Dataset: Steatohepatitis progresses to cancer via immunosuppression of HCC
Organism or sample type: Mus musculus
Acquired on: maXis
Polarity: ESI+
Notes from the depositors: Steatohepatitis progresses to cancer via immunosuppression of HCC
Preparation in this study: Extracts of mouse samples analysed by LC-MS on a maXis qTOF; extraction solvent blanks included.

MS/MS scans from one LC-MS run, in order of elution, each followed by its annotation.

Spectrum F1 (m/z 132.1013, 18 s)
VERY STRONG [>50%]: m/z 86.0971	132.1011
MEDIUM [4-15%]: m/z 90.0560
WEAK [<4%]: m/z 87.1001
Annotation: Ion C6H14NO2+, likely [M+H]+ of C6H13NO2; structure open. Class: Carboxylic acids and derivatives. (p = 0.99).
Candidates for C6H13NO2 [M+H]+, with the chance of each: 2-(propylamino)propanoic acid, CCCNC(C)C(=O)O, p=0.05 | Leucine, CC(C)CC(N)C(=O)O, p=0.05 | not listed, p=0.90
Peak assignments: 132.1011 = C6H14NO2+ precursor | 90.0560 = C3H8NO2+ (loss of C3H6) | 86.0971 = C5H12N+ (loss of CH2O2)

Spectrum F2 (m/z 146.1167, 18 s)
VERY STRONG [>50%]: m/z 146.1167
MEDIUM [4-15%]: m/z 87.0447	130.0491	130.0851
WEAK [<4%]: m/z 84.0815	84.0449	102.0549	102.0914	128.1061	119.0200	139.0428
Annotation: Ion formula C7H16NO2+; adduct and structure open. (p = 1.00).
Peak assignments: 146.1167 = C7H16NO2+ precursor | 130.0851 = C6H12NO2+ (loss of CH4) | 128.1061 = C7H14NO+ (loss of H2O) | 102.0914 = C5H12NO+ (loss of C2H4O) | 102.0549 = C4H8NO2+ (loss of C3H8) | 87.0447 = C4H7O2+ (loss of C3H9N) | 84.0815 = C5H10N+ (loss of C2H6O2) | 84.0449 = C4H6NO+ (loss of C3H10O)

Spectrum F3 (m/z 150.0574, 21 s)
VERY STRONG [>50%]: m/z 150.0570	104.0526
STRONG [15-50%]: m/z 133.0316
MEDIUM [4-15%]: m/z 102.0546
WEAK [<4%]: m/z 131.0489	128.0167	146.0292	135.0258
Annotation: C5H11NO2S, seen as [M+H]+; assigned to Methionine, CSCCC(N)C(=O)O. Class: Carboxylic acids and derivatives. (p = 0.90).
Candidates for C5H11NO2S [M+H]+, with the chance of each: Methionine, CSCCC(N)C(=O)O, p=0.90 | not listed, p=0.10
Peak assignments: 150.0570 = C5H12NO2S+ precursor | 133.0316 = C5H9O2S+ (loss of NH3) | 104.0526 = C4H10NS+ (loss of CH2O2) | 102.0546 = C4H8NO2+ (loss of CH4S)

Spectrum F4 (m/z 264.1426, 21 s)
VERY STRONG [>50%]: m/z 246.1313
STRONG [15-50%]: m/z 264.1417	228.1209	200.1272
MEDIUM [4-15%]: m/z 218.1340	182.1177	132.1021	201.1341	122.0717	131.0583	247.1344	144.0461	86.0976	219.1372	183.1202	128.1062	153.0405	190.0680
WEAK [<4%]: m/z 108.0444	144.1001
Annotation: Ion C11H22NO6+, likely [M+H]+ of C11H21NO6; structure open. Class: Carboxylic acids and derivatives. (p = 0.97).
Candidates for C11H21NO6 [M+H]+, with the chance of each: CC(C)CC(NCC(=O)C(O)C(O)CO)C(=O)O, p=0.19 | CC(C)CC(NCC1(O)OCC(O)C1O)C(=O)O (in silico), p=0.11 | CCC(C)C(NCC(=O)C(O)C(O)CO)C(=O)O, p=0.04 | not listed, p=0.66
Peak assignments: 264.1417 = C11H22NO6+ precursor | 246.1313 = C11H20NO5+ (loss of H2O) | 228.1209 = C11H18NO4+ (loss of 2 H2O) | 200.1272 = C10H18NO3+ (loss of CH2O2 + H2O) | 182.1177 = C10H16NO2+ (loss of CH6O4) | 153.0405 = C4H9O6+ | 132.1021 = C6H14NO2+ | 128.1062 = C7H14NO+ | 86.0976 = C5H12N+

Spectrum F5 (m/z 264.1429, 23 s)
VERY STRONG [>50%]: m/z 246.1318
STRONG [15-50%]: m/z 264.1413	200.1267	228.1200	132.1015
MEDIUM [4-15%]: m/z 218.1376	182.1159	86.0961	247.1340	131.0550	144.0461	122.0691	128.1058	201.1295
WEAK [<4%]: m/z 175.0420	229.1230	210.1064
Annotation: Ion C11H22NO6+, likely [M+H]+ of C11H21NO6; structure open. Class: Carboxylic acids and derivatives. (p = 0.97).
Candidates for C11H21NO6 [M+H]+, with the chance of each: CC(C)CC(NCC(=O)C(O)C(O)CO)C(=O)O, p=0.19 | CC(C)CC(NCC1(O)OCC(O)C1O)C(=O)O (in silico), p=0.11 | CCC(C)C(NCC(=O)C(O)C(O)CO)C(=O)O, p=0.04 | not listed, p=0.66
Peak assignments: 264.1413 = C11H22NO6+ precursor | 246.1318 = C11H20NO5+ (loss of H2O) | 228.1200 = C11H18NO4+ (loss of 2 H2O) | 218.1376 = C10H20NO4+ (loss of CH2O2) | 200.1267 = C10H18NO3+ (loss of CH2O2 + H2O) | 182.1159 = C10H16NO2+ (loss of CH6O4) | 132.1015 = C6H14NO2+ | 128.1058 = C7H14NO+ | 86.0961 = C5H12N+

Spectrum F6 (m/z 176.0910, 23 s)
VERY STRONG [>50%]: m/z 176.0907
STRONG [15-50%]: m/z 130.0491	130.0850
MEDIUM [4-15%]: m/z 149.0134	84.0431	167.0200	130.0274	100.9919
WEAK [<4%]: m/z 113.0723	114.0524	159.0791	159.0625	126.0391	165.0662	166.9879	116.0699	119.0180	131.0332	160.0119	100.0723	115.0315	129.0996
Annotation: Ion C7H14NO4+, likely [M+H]+ of C7H13NO4; structure open. Class: Carboxylic acids and derivatives. (p = 0.96).
Candidates for C7H13NO4 [M+H]+, with the chance of each: Poly(gamma-ethyl L-glutamate), CCOC(=O)CCC(N)C(=O)O, p=0.38 | not listed, p=0.62
Peak assignments: 176.0907 = C7H14NO4+ precursor | 130.0850 = C6H12NO2+ (loss of CH2O2) | 130.0491 = C5H8NO3+ (loss of C2H6O) | 116.0699 = C5H10NO2+ (loss of C2H4O2) | 84.0431 = C4H6NO+ (loss of C3H8O3)

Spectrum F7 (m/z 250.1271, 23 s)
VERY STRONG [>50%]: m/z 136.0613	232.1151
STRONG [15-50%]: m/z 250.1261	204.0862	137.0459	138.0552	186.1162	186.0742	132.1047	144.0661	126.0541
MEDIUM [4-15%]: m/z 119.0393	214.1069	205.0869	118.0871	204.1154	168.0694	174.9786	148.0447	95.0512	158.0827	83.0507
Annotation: Tentative composition C10H20NO6+. (p = 0.78).
Peak assignments: 250.1261 = C10H20NO6+ precursor | 232.1151 = C10H18NO5+ (loss of H2O) | 214.1069 = C10H16NO4+ (loss of 2 H2O) | 204.0862 = C8H14NO5+ (loss of C2H6O) | 186.0742 = C8H12NO4+ (loss of C2H8O2) | 144.0661 = C6H10NO3+ | 138.0552 = C7H8NO2+ | 136.0613 = C4H10NO4+ | 126.0541 = C6H8NO2+ | 118.0871 = C5H12NO2+

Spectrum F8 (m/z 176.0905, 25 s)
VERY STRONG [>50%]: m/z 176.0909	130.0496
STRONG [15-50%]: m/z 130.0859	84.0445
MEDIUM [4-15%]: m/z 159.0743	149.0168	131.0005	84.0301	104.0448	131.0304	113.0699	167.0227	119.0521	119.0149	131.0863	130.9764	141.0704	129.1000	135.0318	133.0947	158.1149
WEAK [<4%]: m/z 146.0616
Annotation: Ion C7H14NO4+, likely [M+H]+ of C7H13NO4; structure open. Class: Carboxylic acids and derivatives. (p = 0.95).
Candidates for C7H13NO4 [M+H]+, with the chance of each: Poly(gamma-ethyl L-glutamate), CCOC(=O)CCC(N)C(=O)O, p=0.35 | not listed, p=0.65
Peak assignments: 176.0909 = C7H14NO4+ precursor | 130.0859 = C6H12NO2+ (loss of CH2O2) | 130.0496 = C5H8NO3+ (loss of C2H6O) | 84.0445 = C4H6NO+ (loss of C3H8O3)

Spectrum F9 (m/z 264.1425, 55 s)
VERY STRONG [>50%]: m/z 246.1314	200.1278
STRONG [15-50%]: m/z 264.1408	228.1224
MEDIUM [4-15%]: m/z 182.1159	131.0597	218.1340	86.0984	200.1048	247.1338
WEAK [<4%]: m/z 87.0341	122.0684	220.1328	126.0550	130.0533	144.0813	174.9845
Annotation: Ion C11H22NO6+, likely [M+H]+ of C11H21NO6; structure open. Class: Carboxylic acids and derivatives. (p = 0.96).
Candidates for C11H21NO6 [M+H]+, with the chance of each: CC(C)CC(NCC(=O)C(O)C(O)CO)C(=O)O, p=0.19 | CC(C)CC(NCC1(O)OCC(O)C1O)C(=O)O (in silico), p=0.11 | CCC(C)C(NCC(=O)C(O)C(O)CO)C(=O)O, p=0.04 | not listed, p=0.66
Peak assignments: 264.1408 = C11H22NO6+ precursor | 246.1314 = C11H20NO5+ (loss of H2O) | 228.1224 = C11H18NO4+ (loss of 2 H2O) | 200.1278 = C10H18NO3+ (loss of CH2O2 + H2O) | 182.1159 = C10H16NO2+ (loss of CH6O4)

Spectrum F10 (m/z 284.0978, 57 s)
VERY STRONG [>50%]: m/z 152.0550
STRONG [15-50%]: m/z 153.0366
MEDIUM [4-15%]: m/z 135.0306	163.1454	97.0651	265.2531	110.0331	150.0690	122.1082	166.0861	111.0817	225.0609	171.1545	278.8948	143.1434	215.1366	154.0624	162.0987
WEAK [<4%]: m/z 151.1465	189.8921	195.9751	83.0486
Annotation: Ion C10H14N5O5+, likely [M+H]+ of C10H13N5O5; structure open. Class: Purine nucleosides. (p = 0.92).
Candidates for C10H13N5O5 [M+H]+, with the chance of each: Guanosine, Nc1nc2c(ncn2C2OC(CO)C(O)C2O)c(=O)[nH]1, p=0.26 | 7-beta-Ribofuranosylguanine, Nc1nc2ncn(C3OC(CO)C(O)C3O)c2c(=O)[nH]1, p=0.03 | not listed, p=0.71
Peak assignments: 225.0609 = C8H9N4O4+ (loss of C2H5NO) | 135.0306 = C5H3N4O+ | 111.0817 = C7H11O+ | 110.0331 = C4H4N3O+ | 97.0651 = C6H9O+

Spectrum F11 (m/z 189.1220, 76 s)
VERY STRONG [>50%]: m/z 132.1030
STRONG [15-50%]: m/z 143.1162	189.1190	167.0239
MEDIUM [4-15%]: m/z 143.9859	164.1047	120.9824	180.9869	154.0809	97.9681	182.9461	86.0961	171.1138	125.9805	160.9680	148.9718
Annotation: Ion C8H17N2O3+, likely [M+H]+ of C8H16N2O3; structure open. Class: Carboxylic acids and derivatives. (p = 0.96).
Candidates for C8H16N2O3 [M+H]+, with the chance of each: Gly-Leu, CC(C)CC(NC(=O)CN)C(=O)O, p=0.39 | Gly-Ile, CCC(C)C(NC(=O)CN)C(=O)O, p=0.06 | H-Gly-NLE-OH, CCCCC(NC(=O)CN)C(=O)O, p=0.05 | not listed, p=0.50
Peak assignments: 171.1138 = C8H15N2O2+ (loss of H2O) | 143.1162 = C7H15N2O+ (loss of CH2O2) | 132.1030 = C6H14NO2+ (loss of C2H3NO) | 86.0961 = C5H12N+

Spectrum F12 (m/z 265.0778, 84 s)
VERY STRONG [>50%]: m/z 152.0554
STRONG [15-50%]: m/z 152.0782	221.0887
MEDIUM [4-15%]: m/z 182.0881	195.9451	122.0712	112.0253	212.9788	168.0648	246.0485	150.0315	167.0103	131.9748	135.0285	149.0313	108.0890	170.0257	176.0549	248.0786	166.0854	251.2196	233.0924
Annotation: Ion formula C10H14N2NaO5+; adduct and structure open. This ion alone may not settle the call. (p = 0.92).
Peak assignments: 221.0887 = C9H14N2NaO3+ (loss of CO2) | 176.0549 = C6H10NO5+ (loss of C4H4NNa) | 168.0648 = C8H10NO3+ (loss of C2H4NNaO2) | 166.0854 = C9H12NO2+ (loss of CH2NNaO3) | 152.0554 = C4H10NO5+ | 149.0313 = C5H6N2NaO2+ | 135.0285 = C4H7O5+ | 112.0253 = CH6NO5+

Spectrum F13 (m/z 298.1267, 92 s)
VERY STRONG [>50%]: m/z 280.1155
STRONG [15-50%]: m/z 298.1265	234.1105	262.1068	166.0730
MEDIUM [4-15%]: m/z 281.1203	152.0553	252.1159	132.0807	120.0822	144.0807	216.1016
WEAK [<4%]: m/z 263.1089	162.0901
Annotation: Ion C14H20NO6+, likely [M+H]+ of C14H19NO6; structure open. Class: Carboxylic acids and derivatives. (p = 0.90).
Candidates for C14H19NO6 [M+H]+, with the chance of each: O=C(O)C(Cc1ccccc1)NCC1(O)OCC(O)C1O, p=0.24 | O=C(O)C(Cc1ccccc1)NCC(=O)C(O)C(O)CO, p=0.19 | not listed, p=0.57
Peak assignments: 298.1265 = C14H20NO6+ precursor | 280.1155 = C14H18NO5+ (loss of H2O) | 262.1068 = C14H16NO4+ (loss of 2 H2O) | 234.1105 = C13H16NO3+ (loss of CH2O2 + H2O) | 216.1016 = C13H14NO2+ (loss of CH6O4) | 152.0553 = C4H10NO5+ | 144.0807 = C10H10N+ | 132.0807 = C9H10N+

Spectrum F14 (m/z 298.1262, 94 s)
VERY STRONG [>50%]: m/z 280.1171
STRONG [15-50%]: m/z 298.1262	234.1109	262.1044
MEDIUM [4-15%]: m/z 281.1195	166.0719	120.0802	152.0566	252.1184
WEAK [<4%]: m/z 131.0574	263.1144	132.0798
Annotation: Ion formula C14H20NO6+; adduct and structure open. Class: Carboxylic acids and derivatives. (p = 1.00).
Peak assignments: 298.1262 = C14H20NO6+ precursor | 280.1171 = C14H18NO5+ (loss of H2O) | 262.1044 = C14H16NO4+ (loss of 2 H2O) | 234.1109 = C13H16NO3+ (loss of CH2O2 + H2O) | 166.0719 = C5H12NO5+ | 120.0802 = C8H10N+

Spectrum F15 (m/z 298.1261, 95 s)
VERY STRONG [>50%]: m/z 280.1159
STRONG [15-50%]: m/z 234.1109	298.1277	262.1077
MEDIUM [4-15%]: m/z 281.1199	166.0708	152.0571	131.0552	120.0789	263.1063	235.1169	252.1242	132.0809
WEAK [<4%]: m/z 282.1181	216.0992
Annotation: Ion C14H20NO6+, likely [M+H]+ of C14H19NO6; structure open. Class: Carboxylic acids and derivatives. (p = 0.92).
Candidates for C14H19NO6 [M+H]+, with the chance of each: O=C(O)C(Cc1ccccc1)NCC1(O)OCC(O)C1O, p=0.24 | O=C(O)C(Cc1ccccc1)NCC(=O)C(O)C(O)CO, p=0.19 | not listed, p=0.57
Peak assignments: 298.1277 = C14H20NO6+ precursor | 280.1159 = C14H18NO5+ (loss of H2O) | 262.1077 = C14H16NO4+ (loss of 2 H2O) | 252.1242 = C13H18NO4+ (loss of CH2O2) | 234.1109 = C13H16NO3+ (loss of CH2O2 + H2O) | 166.0708 = C5H12NO5+ | 132.0809 = C9H10N+ | 120.0789 = C8H10N+

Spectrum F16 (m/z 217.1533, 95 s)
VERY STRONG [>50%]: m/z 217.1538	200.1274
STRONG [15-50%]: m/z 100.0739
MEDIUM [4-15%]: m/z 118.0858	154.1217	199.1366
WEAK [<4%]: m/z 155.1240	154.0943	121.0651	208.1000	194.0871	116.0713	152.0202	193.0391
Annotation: Ion C10H21N2O3+, likely [M+H]+ of C10H20N2O3; structure open. Class: Carboxylic acids and derivatives. (p = 0.95).
Candidates for C10H20N2O3 [M+H]+, with the chance of each: 2-(5-aminopentanoylamino)-3-methylbutanoic acid, CC(C)C(NC(=O)CCCCN)C(=O)O, p=0.14 | not listed, p=0.86
Peak assignments: 217.1538 = C10H21N2O3+ precursor | 200.1274 = C10H18NO3+ (loss of NH3) | 154.1217 = C9H16NO+ (loss of CH5NO2) | 121.0651 = C8H9O+ (loss of C2H12N2O2) | 118.0858 = C5H12NO2+ (loss of C5H9NO) | 100.0739 = C5H10NO+

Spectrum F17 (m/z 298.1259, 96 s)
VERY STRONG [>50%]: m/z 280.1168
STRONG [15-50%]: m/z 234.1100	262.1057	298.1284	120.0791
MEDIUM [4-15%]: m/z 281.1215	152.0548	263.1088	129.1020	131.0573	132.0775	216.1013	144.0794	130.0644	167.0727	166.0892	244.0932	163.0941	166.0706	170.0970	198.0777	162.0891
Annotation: Ion C14H20NO6+, likely [M+H]+ of C14H19NO6; structure open. Class: Carboxylic acids and derivatives. (p = 0.92).
Candidates for C14H19NO6 [M+H]+, with the chance of each: O=C(O)C(Cc1ccccc1)NCC1(O)OCC(O)C1O, p=0.24 | O=C(O)C(Cc1ccccc1)NCC(=O)C(O)C(O)CO, p=0.19 | not listed, p=0.57
Peak assignments: 298.1284 = C14H20NO6+ precursor | 280.1168 = C14H18NO5+ (loss of H2O) | 262.1057 = C14H16NO4+ (loss of 2 H2O) | 234.1100 = C13H16NO3+ (loss of CH2O2 + H2O) | 216.1013 = C13H14NO2+ (loss of CH6O4) | 170.0970 = C12H12N+ | 166.0706 = C5H12NO5+ | 152.0548 = C4H10NO5+ | 144.0794 = C10H10N+ | 130.0644 = C9H8N+ | 120.0791 = C8H10N+

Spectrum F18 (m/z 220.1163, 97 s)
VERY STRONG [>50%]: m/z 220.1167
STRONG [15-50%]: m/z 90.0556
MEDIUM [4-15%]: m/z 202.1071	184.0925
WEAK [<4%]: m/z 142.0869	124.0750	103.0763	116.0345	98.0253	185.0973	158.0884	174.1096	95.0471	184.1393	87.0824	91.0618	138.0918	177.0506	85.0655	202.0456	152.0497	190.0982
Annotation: C9H17NO5, seen as [M+H]+; assigned to pantothenic acid, CC(C)(CO)C(O)C(=O)NCCC(=O)O. Class: Organooxygen compounds. (p = 0.90).
Candidates for C9H17NO5 [M+H]+, with the chance of each: pantothenic acid, CC(C)(CO)C(O)C(=O)NCCC(=O)O, p=0.90 | not listed, p=0.10
Peak assignments: 220.1167 = C9H18NO5+ precursor | 202.1071 = C9H16NO4+ (loss of H2O) | 142.0869 = C7H12NO2+ (loss of C2H6O3) | 138.0918 = C8H12NO+ (loss of CH6O4) | 124.0750 = C7H10NO+ (loss of C2H8O4) | 116.0345 = C4H6NO3+ (*C(=O)NCCC(=O)O) | 103.0763 = C5H11O2+ (*C(O)C(C)(C)CO) | 90.0556 = C3H8NO2+ | 85.0655 = C5H9O+

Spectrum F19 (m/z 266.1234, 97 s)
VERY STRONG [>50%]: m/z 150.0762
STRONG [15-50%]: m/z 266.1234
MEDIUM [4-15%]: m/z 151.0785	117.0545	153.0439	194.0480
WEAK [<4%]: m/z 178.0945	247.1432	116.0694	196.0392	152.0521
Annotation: Ion C11H16N5O3+, likely [M+H]+ of C11H15N5O3; structure open. (p = 0.92).
Peak assignments: 266.1234 = C11H16N5O3+ precursor | 150.0762 = C6H8N5+ | 117.0545 = C5H9O3+

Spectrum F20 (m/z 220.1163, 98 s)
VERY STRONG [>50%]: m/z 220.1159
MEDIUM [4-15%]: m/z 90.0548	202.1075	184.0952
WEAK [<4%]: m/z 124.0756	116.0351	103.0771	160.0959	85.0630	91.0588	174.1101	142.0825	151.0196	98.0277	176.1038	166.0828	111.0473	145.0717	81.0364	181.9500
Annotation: [M+H]+, C9H17NO5, CC(C)(CO)C(O)C(=O)NCCC(=O)O, pantothenic acid [level 2]. Compound class: Organic oxygen compounds / Organooxygen compounds.
Peak assignments: 220.1159 = C9H18NO5+ precursor | 202.1075 = C9H16NO4+ (loss of H2O) | 184.0952 = C9H14NO3+ (loss of 2 H2O) | 160.0959 = C7H14NO3+ (*CNC(=O)C(O)C(C)(C)CO) | 124.0756 = C7H10NO+ (loss of C2H8O4) | 116.0351 = C4H6NO3+ (*C(=O)NCCC(=O)O) | 90.0548 = C3H8NO2+ | 85.0630 = C5H9O+

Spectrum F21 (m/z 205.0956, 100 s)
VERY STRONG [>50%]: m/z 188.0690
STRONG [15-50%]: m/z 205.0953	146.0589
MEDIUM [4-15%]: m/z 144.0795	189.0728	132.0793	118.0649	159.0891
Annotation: Putatively Tryptophan (C11H12N2O2, [M+H]+): NC(Cc1c[nH]c2ccccc12)C(=O)O Ambiguous: O=C(O)CNCc1c[nH]c2ccccc12 fits too. (Organoheterocyclic compounds / Indoles and derivatives).
Peak assignments: 205.0953 = C11H13N2O2+ precursor | 188.0690 = C11H10NO2+ (loss of NH3) | 146.0589 = C9H8NO+ (loss of C2H5NO) | 144.0795 = C10H10N+ (loss of CH3NO2) | 132.0793 = C9H10N+ (loss of C2H3NO2) | 118.0649 = C8H8N+ (loss of C3H5NO2)

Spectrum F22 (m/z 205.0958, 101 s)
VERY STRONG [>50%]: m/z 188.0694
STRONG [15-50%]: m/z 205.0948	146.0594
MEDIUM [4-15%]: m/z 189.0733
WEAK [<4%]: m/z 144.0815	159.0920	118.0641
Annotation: [M+H]+, C11H12N2O2, NC(Cc1c[nH]c2ccccc12)C(=O)O, Tryptophan [level 2] The spectrum does not separate it from O=C(O)CNCc1c[nH]c2ccccc12. Compound class: Organoheterocyclic compounds > Indoles and derivatives.
Peak assignments: 205.0948 = C11H13N2O2+ precursor | 188.0694 = C11H10NO2+ (loss of NH3) | 159.0920 = C10H11N2+ (loss of CH2O2) | 146.0594 = C9H8NO+ (loss of C2H5NO) | 144.0815 = C10H10N+ (loss of CH3NO2) | 118.0641 = C8H8N+ (loss of C3H5NO2)

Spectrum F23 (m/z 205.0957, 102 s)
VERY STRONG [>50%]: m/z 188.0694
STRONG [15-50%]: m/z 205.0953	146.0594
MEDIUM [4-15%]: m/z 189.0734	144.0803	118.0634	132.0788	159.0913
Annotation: [M+H]+ of Tryptophan (C11H12N2O2); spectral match. NC(Cc1c[nH]c2ccccc12)C(=O)O Ambiguous: O=C(O)CNCc1c[nH]c2ccccc12 fits too. (Organoheterocyclic compounds / Indoles and derivatives).
Peak assignments: 205.0953 = C11H13N2O2+ precursor | 188.0694 = C11H10NO2+ (loss of NH3) | 159.0913 = C10H11N2+ (loss of CH2O2) | 146.0594 = C9H8NO+ (loss of C2H5NO) | 144.0803 = C10H10N+ (loss of CH3NO2) | 132.0788 = C9H10N+ (loss of C2H3NO2) | 118.0634 = C8H8N+ (loss of C3H5NO2)

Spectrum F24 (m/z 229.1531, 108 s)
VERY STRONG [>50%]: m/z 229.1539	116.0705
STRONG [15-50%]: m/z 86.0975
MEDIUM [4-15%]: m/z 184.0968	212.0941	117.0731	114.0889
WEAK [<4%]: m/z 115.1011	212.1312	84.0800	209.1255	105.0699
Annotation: Ion C11H21N2O3+, likely [M+H]+ of C11H20N2O3; structure open. Class: Carboxylic acids and derivatives. (p = 0.94).
Candidates for C11H20N2O3 [M+H]+, with the chance of each: H-Ile-Pro-OH, CCC(C)C(N)C(=O)N1CCCC1C(=O)O, p=0.06 | Leucylproline, CC(C)CC(N)C(=O)N1CCCC1C(=O)O, p=0.04 | not listed, p=0.90
Peak assignments: 229.1539 = C11H21N2O3+ precursor | 184.0968 = C9H14NO3+ (loss of C2H7N) | 116.0705 = C5H10NO2+ | 86.0975 = C5H12N+ | 84.0800 = C5H10N+

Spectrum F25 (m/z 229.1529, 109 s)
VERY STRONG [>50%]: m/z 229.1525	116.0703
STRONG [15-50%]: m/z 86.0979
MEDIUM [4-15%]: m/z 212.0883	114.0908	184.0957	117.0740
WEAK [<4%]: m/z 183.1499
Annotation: Ion C11H21N2O3+, likely [M+H]+ of C11H20N2O3; structure open. Class: Carboxylic acids and derivatives. (p = 0.98).
Candidates for C11H20N2O3 [M+H]+, with the chance of each: H-Ile-Pro-OH, CCC(C)C(N)C(=O)N1CCCC1C(=O)O, p=0.32 | Leucylproline, CC(C)CC(N)C(=O)N1CCCC1C(=O)O, p=0.06 | not listed, p=0.62
Peak assignments: 229.1525 = C11H21N2O3+ precursor | 184.0957 = C9H14NO3+ (loss of C2H7N) | 116.0703 = C5H10NO2+ | 114.0908 = C6H12NO+
